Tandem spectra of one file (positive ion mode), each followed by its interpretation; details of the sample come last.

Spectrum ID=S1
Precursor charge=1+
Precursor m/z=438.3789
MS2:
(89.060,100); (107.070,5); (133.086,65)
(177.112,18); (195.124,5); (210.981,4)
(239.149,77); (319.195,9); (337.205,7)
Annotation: Ion C23H52NO6+, likely [M+NH4]+ of C23H48O6; structure open. Confidence 0.97. Eluted at 7.4 min.
Chance of each structure for C23H48O6 [M+NH4]+: 2-[2-[2-[2-(2-tridecoxyethoxy)ethoxy]ethoxy]ethoxy]ethanol, CCCCCCCCCCCCCOCCOCCOCCOCCOCCO, p=14%; CCCCCCCCCCCC(C)OCCOCCOCCOCCOCCO (in silico), p=9%; CCCCCCCC(CCCCC)OCCOCCOCCOCCOCCO, p=3%; not listed, p=74%
Peaks: m/z 107.070 C4H11O3+; m/z 195.124 C8H19O5+; m/z 239.149 C10H23O6+ loss of C13H29N

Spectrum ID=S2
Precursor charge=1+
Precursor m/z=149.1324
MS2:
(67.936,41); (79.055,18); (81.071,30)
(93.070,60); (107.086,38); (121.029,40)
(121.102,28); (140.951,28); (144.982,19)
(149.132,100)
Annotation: Composition C11H17+; not identified further. Confidence 1.00. Eluted at 7.7 min.
Peaks: m/z 79.055 C6H7+ loss of C5H10; m/z 81.071 C6H9+ loss of C5H8; m/z 93.070 C7H9+ loss of C4H8; m/z 107.086 C8H11+ loss of C3H6; m/z 121.102 C9H13+ loss of C2H4; m/z 149.132 C11H17+ precursor

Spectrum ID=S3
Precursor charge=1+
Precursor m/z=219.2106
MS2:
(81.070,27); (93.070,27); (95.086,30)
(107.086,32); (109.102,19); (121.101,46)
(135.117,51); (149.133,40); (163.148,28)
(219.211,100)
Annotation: Composition C16H27+; not identified further. Confidence 1.00. Eluted at 7.7 min.
Peaks: m/z 81.070 C6H9+ loss of C10H18; m/z 93.070 C7H9+ loss of C9H18; m/z 95.086 C7H11+ loss of C9H16; m/z 107.086 C8H11+ loss of C8H16; m/z 109.102 C8H13+ loss of C8H14; m/z 121.101 C9H13+ loss of C7H14; m/z 135.117 C10H15+ loss of C6H12; m/z 149.133 C11H17+ loss of C5H10; m/z 163.148 C12H19+ loss of C4H8; m/z 219.211 C16H27+ precursor

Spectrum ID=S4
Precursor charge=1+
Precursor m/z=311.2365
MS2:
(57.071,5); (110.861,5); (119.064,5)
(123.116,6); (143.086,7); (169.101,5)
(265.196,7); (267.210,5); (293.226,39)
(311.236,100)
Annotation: Composition C22H31O+; not identified further. Confidence 0.97. Eluted at 7.7 min.
Peaks: m/z 57.071 C4H9+; m/z 123.116 C9H15+ loss of C13H16O; m/z 143.086 C11H11+ loss of C11H20O; m/z 169.101 C13H13+ loss of C9H18O; m/z 265.196 C20H25+ loss of C2H6O; m/z 267.210 C20H27+ loss of C2H4O; m/z 293.226 C22H29+ loss of H2O; m/z 311.236 C22H31O+ precursor

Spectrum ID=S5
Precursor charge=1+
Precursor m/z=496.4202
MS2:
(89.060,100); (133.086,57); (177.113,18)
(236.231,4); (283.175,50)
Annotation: Ion C26H58NO7+, likely [M+NH4]+ of C26H54O7; structure open. Confidence 0.92. Eluted at 7.8 min.
Chance of each structure for C26H54O7 [M+NH4]+: 3,6,9,12,15,18-Hexaoxadotriacontan-1-ol, CCCCCCCCCCCCCCOCCOCCOCCOCCOCCOCCO, p=30%; CCCCCCCCCCCCC(C)OCCOCCOCCOCCOCCOCCO (in silico), p=7%; not listed, p=63%
Peaks: m/z 283.175 C12H27O7+

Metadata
Source: Rattus norvegicus
Instrument: Q Exactive
Extract: methanol-water methanol-water (4:1)
Time: time point 4
Sleep: ad libitum
Latitude and longitude as deposited: 42.06 N, 87.67 W
Method: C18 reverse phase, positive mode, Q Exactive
Material: blood plasma
Treatment: prebiotic diet (GOS and polydextrose)
Strain: Sprague Dawley
Data set: ONR Primary - Stool and Plasma
Accession: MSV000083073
